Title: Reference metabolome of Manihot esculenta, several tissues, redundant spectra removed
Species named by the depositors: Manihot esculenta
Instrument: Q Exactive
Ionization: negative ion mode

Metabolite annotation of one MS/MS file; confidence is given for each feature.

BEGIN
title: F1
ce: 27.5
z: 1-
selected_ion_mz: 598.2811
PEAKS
(598.281,16) "precursor"
(306.077,100)
(288.066,8)
(272.089,28) "C10H14N3O6-"
(254.079,15) "C10H12N3O5-"
(210.089,15) "C9H12N3O3-"
(179.046,16) "C8H7N2O3-"
(177.034,8)
(160.007,21) "C5H6NO3S-"
(153.067,8) "C7H9N2O2-"
(143.046,88) "C5H7N2O3-"
(135.056,8) "C7H7N2O-"
(128.035,66) "C5H6NO3-"
(99.056,25) "C4H7N2O-"
(87.057,8) "C3H7N2O-"
(86.025,10) "C3H4NO2-"
(74.025,24) "C2H4NO2-"
(58.030,14) "C2H4NO-"
END
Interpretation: Level 3: related to the [M-H]- ion of 14,15-LTC4 (LMFA03020031), CCCCCC(O)C(C=CC=CC=CCC=CCCCC(=O)O)SCC(N=C(O)CCC(N)C(=O)O)C(O)=NCC(=O)O, with -C2H2 (-26.0157 Da). So [M-H]- of C28H45N3O9S. Suggests C2H2 fewer. The link is tentative.

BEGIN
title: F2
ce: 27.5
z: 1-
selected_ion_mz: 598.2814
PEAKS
(598.281,50) "precursor"
(325.186,6) "C14H29O8-"
(272.089,77) "C10H14N3O6-"
(254.079,38) "C10H12N3O5-"
(210.089,18) "C9H12N3O3-"
(179.046,20) "C8H7N2O3-"
(167.083,6) "C8H11N2O2-"
(153.067,6) "C7H9N2O2-"
(146.046,8) "C5H8NO4-"
(143.046,100) "C5H7N2O3-"
(135.057,11) "C7H7N2O-"
(128.035,69) "C5H6NO3-"
(109.041,6) "C5H5N2O-"
(99.056,32) "C4H7N2O-"
(87.057,7) "C3H7N2O-"
(86.025,11) "C3H4NO2-"
(74.025,26) "C2H4NO2-"
(58.030,16) "C2H4NO-"
END
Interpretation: Ion C28H44N3O9S-, likely [M-H]- of C28H45N3O9S; structure open. Class: Carboxylic acids and derivatives. Estimated probability 0.99.

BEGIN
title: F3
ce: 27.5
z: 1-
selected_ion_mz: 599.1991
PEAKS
(599.199,66) "precursor"
(437.145,36) "C21H25O10-"
(226.049,28) "C10H10O6-•"
(225.041,19) "C10H9O6-"
(195.067,13) "C10H11O4-"
(182.058,14) "C9H10O4-•"
(181.051,100) "C9H9O4-"
(167.035,41) "C8H7O4-"
(166.027,83) "C8H6O4-•"
(165.056,52) "C9H9O3-"
(153.056,35) "C8H9O3-"
(151.040,9) "C8H7O3-"
(150.032,41) "C8H6O3-•"
(123.045,11) "C7H7O2-"
(89.024,9) "C3H5O3-"
(71.014,9) "C3H3O2-"
(61.988,28)
(59.014,17) "C2H3O2-"
END
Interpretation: Ion formula C27H35O15-; adduct and structure open. Estimated probability 1.00.

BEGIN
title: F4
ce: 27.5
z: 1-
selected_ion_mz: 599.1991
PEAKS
(599.199,60) "precursor"
(437.145,57) "C21H25O10-"
(241.072,15) "C11H13O6-"
(226.048,43) "C10H10O6-•"
(225.040,18) "C10H9O6-"
(223.062,7) "C11H11O5-"
(195.066,16) "C10H11O4-"
(182.059,20) "C9H10O4-•"
(181.051,100) "C9H9O4-"
(167.035,61) "C8H7O4-"
(166.027,79) "C8H6O4-•"
(165.056,51) "C9H9O3-"
(153.056,33) "C8H9O3-"
(151.040,11) "C8H7O3-"
(150.032,40) "C8H6O3-•"
(149.025,15) "C8H5O3-"
(123.045,11) "C7H7O2-"
(59.014,17) "C2H3O2-"
END
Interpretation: Ion C27H35O15-, likely [M-H]- of C27H36O15; structure open. Estimated probability 0.98.
Chance of each structure for C27H36O15 [M-H]-: COc1cc(C(O)C(CO)Oc2c(OC)cc(C(O)CC(=O)O)cc2OC)ccc1OC1OC(CO)C(O)C(O)C1O (in silico), p=0.10 | not listed, p=0.90

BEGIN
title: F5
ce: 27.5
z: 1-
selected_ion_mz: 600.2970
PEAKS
(600.297,57) "precursor"
(582.285,7) "C28H44N3O8S- (H2O lost)"
(327.200,10) "C18H31O3S-"
(272.089,71) "C10H14N3O6-"
(254.078,32) "C10H12N3O5-"
(210.089,20) "C9H12N3O3-"
(179.046,22) "C8H7N2O3-"
(167.083,7) "C8H11N2O2-"
(146.046,8) "C5H8NO4-"
(143.046,100) "C5H7N2O3-"
(135.057,11) "C7H7N2O-"
(128.035,75) "C5H6NO3-"
(102.056,8) "C4H8NO2-"
(99.056,29) "C4H7N2O-"
(87.056,8) "C3H7N2O-"
(86.025,13) "C3H4NO2-"
(74.025,28) "C2H4NO2-"
(58.030,16) "C2H4NO-"
END
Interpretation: Ion C28H46N3O9S-, likely [M-H]- of C28H47N3O9S; structure open. Class: Carboxylic acids and derivatives. Estimated probability 0.98.

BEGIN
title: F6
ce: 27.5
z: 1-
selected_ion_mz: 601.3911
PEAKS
(601.391,100) "precursor"
(557.401,2) "C38H53O3- (CO2 lost)"
(447.291,2)
(437.343,1)
(163.040,1)
(145.030,56) "C9H5O2-"
(133.029,1)
(123.045,1)
(121.029,3) "C7H5O2-"
(119.050,3) "C8H7O-"
(117.035,18) "C8H5O-"
END
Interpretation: Ion C39H53O5-, likely [M-H]- of C39H54O5; structure open. Estimated probability 0.99.
Chance of each structure for C39H54O5 [M-H]-: C=C(C)C1CCC2(C(=O)O)CCC3(C)C(CCC4C5(C)CCC(OC(=O)C=Cc6ccc(O)cc6)C(C)(C)C5CCC43C)C12, p=0.05 | CC1(C)CCC2(C(=O)O)CC=C3C(C)(CCC4C3(C)CCC3C(C)(C)C(OC(=O)C=Cc5ccc(O)cc5)CCC43C)C2C1, p=0.04 | 3-(p-coumaroyl)ursolic acid, CC1CCC2(C(=O)O)CCC3(C)C(=CCC4C5(C)CCC(OC(=O)C=Cc6ccc(O)cc6)C(C)(C)C5CCC43C)C2C1C, p=0.03 | not listed, p=0.88

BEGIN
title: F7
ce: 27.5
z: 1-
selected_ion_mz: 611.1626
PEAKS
(611.163,100) "precursor"
(593.155,8)
(317.068,15)
(299.056,100) "C16H11O6-"
(289.072,69) "C15H13O6-"
(284.033,42) "C15H8O6-•"
(256.039,12)
(178.998,14)
(165.019,36) "C8H5O4-"
(153.019,15) "C7H5O4-"
(152.012,26) "C7H4O4-•"
(151.004,34)
(137.024,8) "C7H5O3-"
(125.024,78) "C6H5O3-"
(121.030,8) "C7H5O2-"
(83.014,8) "C4H3O2-"
(59.014,12) "C2H3O2-"
(57.035,11) "C3H5O-"
END
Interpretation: Ion C27H31O16-, likely [M-H]- of C27H32O16; structure open. Estimated probability 1.00.

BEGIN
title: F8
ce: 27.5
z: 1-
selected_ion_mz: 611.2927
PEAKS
(552.275,3)
(551.271,100) "C25H43O13- (C2H4O2 lost)"
(389.220,3)
(161.045,2) "C6H9O5-"
(119.035,4)
(113.024,12) "C5H5O3-"
(101.024,12) "C4H5O3-"
(96.960,3)
(95.014,2)
(89.024,51) "C3H5O3-"
(87.009,2)
(85.030,7) "C4H5O2-"
(73.030,3) "C3H5O2-"
(72.993,2)
(71.014,47) "C3H3O2-"
(61.988,2)
(59.014,48) "C2H3O2-"
(58.006,2)
END
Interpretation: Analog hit: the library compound | CC(O)C=CC1C(C)C(OC2OC(CO)C(O)C(O)C2O)C(O)CC1(C)C | [M+CH3COO]- | delta +162.0528 | +C6H10O5. Likely C25H44O13, observed as [M+CH3COO]-. Treat the relationship as a lead only.

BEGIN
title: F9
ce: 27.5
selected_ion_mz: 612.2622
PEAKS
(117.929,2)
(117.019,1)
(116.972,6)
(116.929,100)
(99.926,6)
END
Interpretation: Not annotated.

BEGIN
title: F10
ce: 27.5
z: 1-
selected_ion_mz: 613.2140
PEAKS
(373.130,38) "C20H21O7-"
(343.119,56) "C19H19O6-"
(325.108,54) "C19H17O5-"
(313.109,45) "C18H17O5-"
(310.085,73) "C18H14O5-•"
(298.085,33) "C17H14O5-•"
(295.061,100) "C17H11O5-"
(267.066,31) "C16H11O4-"
(240.043,37) "C14H8O4-•"
(179.056,31) "C6H11O6-"
(119.035,28) "C4H7O4-"
(113.024,24) "C5H5O3-"
(101.024,29) "C4H5O3-"
(89.024,77) "C3H5O3-"
(75.009,29) "C2H3O3-"
(71.014,56) "C3H3O2-"
(61.988,49)
(59.014,96) "C2H3O2-"
END
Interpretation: Ion formula C28H37O15-; adduct and structure open. Estimated probability 0.98.

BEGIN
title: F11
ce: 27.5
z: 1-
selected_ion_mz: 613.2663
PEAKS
(403.177,8) "C22H27O7-"
(388.153,1)
(373.131,1)
(209.082,47) "C11H13O4-"
(195.062,1)
(194.059,61) "C10H10O4-•"
(191.072,1)
(190.064,2)
(181.051,4) "C9H9O4-"
(180.039,2)
(179.035,100) "C9H7O4-"
(166.027,6)
(165.055,2)
(152.012,1)
(151.040,19) "C8H7O3-"
(151.004,2)
(123.045,7) "C7H7O2-"
END
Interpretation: Ion C33H41O11-, likely [M-H]- of C33H42O11; structure open. Estimated probability 0.96.

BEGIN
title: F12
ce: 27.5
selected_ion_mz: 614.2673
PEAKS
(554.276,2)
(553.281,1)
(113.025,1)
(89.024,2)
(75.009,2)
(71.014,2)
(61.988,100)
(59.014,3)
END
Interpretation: Not annotated.

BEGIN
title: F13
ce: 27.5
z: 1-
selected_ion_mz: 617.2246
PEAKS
(617.224,10) "precursor"
(569.204,14) "C30H33O11- (CH4O2 lost)"
(491.172,38) "C28H27O8-"
(476.149,18)
(403.140,27) "C21H23O8-"
(391.140,19) "C20H23O8-"
(355.119,12) "C20H19O6-"
(343.119,17) "C19H19O6-"
(340.095,9)
(328.095,17) "C18H16O6-•"
(325.072,17) "C18H13O6-"
(313.072,13) "C17H13O6-"
(195.066,26) "C10H11O4-"
(165.056,79) "C9H9O3-"
(150.032,100) "C8H6O3-•"
(149.024,25) "C8H5O3-"
(122.037,14) "C7H6O2-•"
(61.988,12)
END
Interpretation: Ion formula C31H37O13-; adduct and structure open. Estimated probability 1.00.

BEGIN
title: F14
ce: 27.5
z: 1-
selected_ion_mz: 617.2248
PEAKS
(617.224,6) "precursor"
(569.205,4)
(403.141,19) "C21H23O8-"
(391.141,17) "C20H23O8-"
(355.119,11) "C20H19O6-"
(343.119,14) "C19H19O6-"
(340.096,9)
(328.095,13) "C18H16O6-•"
(325.072,12) "C18H13O6-"
(313.073,9)
(309.077,5) "C18H13O5-"
(195.066,37) "C10H11O4-"
(180.043,8)
(165.056,84) "C9H9O3-"
(150.032,100) "C8H6O3-•"
(149.025,19) "C8H5O3-"
(122.037,12) "C7H6O2-•"
(121.030,5) "C7H5O2-"
END
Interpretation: Ion C31H37O13-, likely [M-H]- of C31H38O13; structure open. Estimated probability 0.99.
Chance of each structure for C31H38O13 [M-H]-: COc1cc(C(O)C(CO)Oc2c(OC)cc(C3Oc4c(OC)cc(C(O)C(O)CO)cc4C3CO)cc2OC)ccc1O, p=0.49 | not listed, p=0.51

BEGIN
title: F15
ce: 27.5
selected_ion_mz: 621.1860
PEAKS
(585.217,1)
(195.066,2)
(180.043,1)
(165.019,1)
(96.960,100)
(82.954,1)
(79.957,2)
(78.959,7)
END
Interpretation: Unknown.

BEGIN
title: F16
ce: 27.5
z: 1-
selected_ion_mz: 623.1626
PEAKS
(623.162,86) "precursor"
(315.051,100) "C16H11O7-"
(314.044,48) "C16H10O7-•"
(300.028,53) "C15H8O7-•"
(299.020,62)
(285.041,8) "C15H9O6-"
(272.032,7)
(271.025,71)
(270.017,6)
(257.046,5) "C14H9O5-"
(255.030,29)
(243.030,42) "C13H7O5-"
(242.022,5)
(227.035,8) "C13H7O4-"
(199.040,8) "C12H7O3-"
(151.004,7)
(98.956,6)
(96.960,12)
END
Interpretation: Putatively isorhamnetin-3-O-rutinoside (C28H32O16, [M-H]-): COc1cc(-c2oc3cc(O)cc(O)c3c(=O)c2OC2OC(COC3OC(C)C(O)C(O)C3O)C(O)C(O)C2O)ccc1O The spectrum does not separate it from COc1cc(-c2oc3cc(O)cc(O)c3c(=O)c2OCC2OC(OC3OC(C)C(O)C(O)C3O)C(O)C(O)C2O)ccc1O. Class: Phenylpropanoids and polyketides > Flavonoids.

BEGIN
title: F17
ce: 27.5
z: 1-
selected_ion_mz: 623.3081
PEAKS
(623.307,100) "precursor"
(461.252,12) "C26H37O7-"
(300.206,2)
(299.202,89) "C20H27O2-"
(161.045,5)
(113.024,11) "C5H5O3-"
(101.025,25) "C4H5O3-"
(99.009,4)
(95.014,3) "C5H3O2-"
(92.124,4)
(89.024,10) "C3H5O3-"
(85.030,14) "C4H5O2-"
(83.014,6) "C4H3O2-"
(78.959,5)
(73.029,11) "C3H5O2-"
(71.014,31) "C3H3O2-"
(59.014,27) "C2H3O2-"
(55.019,5) "C3H3O-"
END
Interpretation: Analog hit: Steviolbioside | C=C1CC23CCC4C(C)(C(=O)O)CCCC4(C)C2CCC1(OC1OC(CO)C(O)C(O)C1OC1OC(CO)C(O)C(O)C1O)C3 | [M-H]- | delta -18.0106 | -H2O. Ion formula C32H47O12-. Suggests water lost: an anhydro form, or an in-source dehydration ion of the same compound.

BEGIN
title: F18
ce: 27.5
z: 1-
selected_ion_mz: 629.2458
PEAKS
(407.171,33) "C21H27O8-"
(359.151,4)
(211.098,3)
(195.066,86) "C10H11O4-"
(181.051,3)
(180.043,8)
(177.020,8) "C9H5O4-"
(165.056,100) "C9H9O3-"
(164.048,5)
(150.032,69) "C8H6O3-•"
(149.024,12) "C8H5O3-"
(133.030,17) "C8H5O2-"
(122.037,8)
(105.035,4) "C7H5O-"
(89.025,7) "C3H5O3-"
(71.014,3)
(61.988,5)
(59.014,86) "C2H3O2-"
END
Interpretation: Ion C29H41O15-, likely [M+CH3COO]- of C27H38O13; structure open. Class: Lignan glycosides. Estimated probability 0.94.
Chance of each structure for C27H38O13 [M+CH3COO]-: COc1cc(C(O)C(CO)Oc2c(OC)cc(CCCO)cc2OC)ccc1OC1OC(CO)C(O)C(O)C1O, p=0.49 | not listed, p=0.51

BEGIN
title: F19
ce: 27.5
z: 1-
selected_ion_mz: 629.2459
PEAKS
(407.171,32) "C21H27O8-"
(359.150,4) "C20H23O6-"
(211.097,1)
(196.072,1)
(195.066,82) "C10H11O4-"
(181.051,1)
(180.043,6)
(165.056,100) "C9H9O3-"
(164.048,6)
(150.032,69) "C8H6O3-•"
(149.024,15) "C8H5O3-"
(122.037,6)
(93.034,1)
(71.014,2)
(61.988,3)
(59.014,77) "C2H3O2-"
END
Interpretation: Ion C29H41O15-, likely [M+CH3COO]- of C27H38O13; structure open. Class: Lignan glycosides. Estimated probability 0.95.
Chance of each structure for C27H38O13 [M+CH3COO]-: COc1cc(C(O)C(CO)Oc2c(OC)cc(CCCO)cc2OC)ccc1OC1OC(CO)C(O)C(O)C1O, p=0.49 | not listed, p=0.51

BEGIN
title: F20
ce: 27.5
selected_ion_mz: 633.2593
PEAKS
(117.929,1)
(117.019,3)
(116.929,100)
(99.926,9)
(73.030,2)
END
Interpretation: No confident match or formula.

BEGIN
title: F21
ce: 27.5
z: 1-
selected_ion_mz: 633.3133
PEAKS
(633.314,98) "precursor"
(471.258,22) "C24H39O9-"
(453.250,5) "C24H37O8-"
(411.238,15) "C22H35O7-"
(381.227,5) "C21H33O6-"
(333.208,15)
(315.196,13) "C20H27O3-"
(309.208,100) "C18H29O4-"
(293.212,13) "C18H29O3-"
(291.197,54) "C18H27O3-"
(211.133,5)
(125.025,15) "C6H5O3-"
(113.024,4) "C5H5O3-"
(101.024,14) "C4H5O3-"
(92.123,5)
(89.024,17) "C3H5O3-"
(71.014,30) "C3H3O2-"
(59.014,44) "C2H3O2-"
END
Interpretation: Ion C30H49O14-, likely [M-H]- of C30H50O14; structure open. Estimated probability 0.94.

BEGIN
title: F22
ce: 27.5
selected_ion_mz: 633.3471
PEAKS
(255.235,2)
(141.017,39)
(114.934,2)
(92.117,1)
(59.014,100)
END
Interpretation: No confident match or formula.

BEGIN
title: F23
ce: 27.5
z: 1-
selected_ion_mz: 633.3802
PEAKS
(633.380,71) "precursor"
(145.030,100) "C9H5O2-"
(121.030,2)
(119.050,13) "C8H7O-"
(117.035,24) "C8H5O-"
END
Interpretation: Ion C39H53O7-, likely [M-H]- of C39H54O7; structure open. Estimated probability 0.99.
Chance of each structure for C39H54O7 [M-H]-: 3-O-trans-p-coumaroyltormentic acid, CC1CCC2(C(=O)O)CCC3(C)C(=CCC4C5(C)CC(O)C(OC(=O)C=Cc6ccc(O)cc6)C(C)(C)C5CCC43C)C2C1(C)O, p=0.18 | 3-O-Coumaroylarjunolic acid, CC1(C)CCC2(C(=O)O)CCC3(C)C(=CCC4C5(C)CC(O)C(OC(=O)C=Cc6ccc(O)cc6)C(C)(CO)C5CCC43C)C2C1, p=0.04 | CC12C=C3CC(=O)C4C(C)(COC(=O)C=Cc5ccc(O)cc5)C(O)CCC4(C)C3CCC1C1(C)CCC(O)C(C)(CO)C1CC2, p=0.03 | not listed, p=0.75

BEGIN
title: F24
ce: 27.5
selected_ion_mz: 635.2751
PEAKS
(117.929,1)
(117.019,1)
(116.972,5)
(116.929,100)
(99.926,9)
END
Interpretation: Unknown.

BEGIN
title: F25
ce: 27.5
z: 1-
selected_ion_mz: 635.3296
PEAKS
(635.330,71) "precursor"
(550.505,4)
(473.274,18) "C24H41O9-"
(413.255,15) "C22H37O7-"
(335.224,19)
(317.212,29) "C20H29O3-"
(311.223,100) "C18H31O4-"
(303.984,4)
(295.228,26) "C18H31O3-"
(293.212,25) "C18H29O3-"
(195.139,6) "C12H19O2-"
(113.025,3)
(101.024,6) "C4H5O3-"
(89.024,5) "C3H5O3-"
(85.029,4)
(73.030,4)
(71.014,24) "C3H3O2-"
(59.014,24) "C2H3O2-"
END
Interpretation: Ion C30H51O14-, likely [M-H]- of C30H52O14; structure open. Estimated probability 0.98.

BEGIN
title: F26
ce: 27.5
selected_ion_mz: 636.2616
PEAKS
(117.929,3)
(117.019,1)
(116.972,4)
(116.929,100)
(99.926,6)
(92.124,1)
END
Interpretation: No annotation.

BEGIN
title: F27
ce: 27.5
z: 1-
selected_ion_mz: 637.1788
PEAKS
(415.104,5) "C21H19O9-"
(209.082,10) "C11H13O4-"
(207.029,7) "C10H7O5-"
(206.022,100) "C10H6O5-•"
(194.058,5)
(192.006,4)
(190.999,80)
(179.035,5) "C9H7O4-"
(176.048,2)
(163.004,17)
(150.032,3)
(135.009,7)
(96.960,5)
(89.024,3)
(82.954,4)
(71.014,2)
(61.988,1)
(59.014,97) "C2H3O2-"
END
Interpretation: Ion C29H33O16-, likely [M+CH3COO]- of C27H30O14; structure open. Estimated probability 0.92.

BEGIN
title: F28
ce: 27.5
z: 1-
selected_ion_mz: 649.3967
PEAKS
(649.397,100) "precursor"
(487.343,8) "C30H47O5-"
(113.024,1) "C5H5O3-"
(101.024,4) "C4H5O3-"
(99.009,1) "C4H3O3-"
(89.024,1) "C3H5O3-"
(86.001,1)
(85.030,3) "C4H5O2-"
(83.014,1) "C4H3O2-"
(73.029,2) "C3H5O2-"
(71.014,4) "C3H3O2-"
(59.014,6) "C2H3O2-"
(55.019,1) "C3H3O-"
END
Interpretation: Ion C36H57O10-, likely [M-H]- of C36H58O10; structure open. Class: Prenol lipids. Estimated probability 0.97.

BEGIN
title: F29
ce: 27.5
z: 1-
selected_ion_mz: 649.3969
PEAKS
(649.397,100) "precursor"
(113.025,1) "C5H5O3-"
(101.024,5) "C4H5O3-"
(99.009,1) "C4H3O3-"
(89.024,1) "C3H5O3-"
(85.030,2) "C4H5O2-"
(73.029,2) "C3H5O2-"
(71.050,1) "C4H7O-"
(71.014,3) "C3H3O2-"
(59.014,8) "C2H3O2-"
(57.034,1) "C3H5O-"
(55.019,1) "C3H3O-"
END
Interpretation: Ion C36H57O10-, likely [M-H]- of C36H58O10; structure open. Class: Prenol lipids. Estimated probability 0.97.
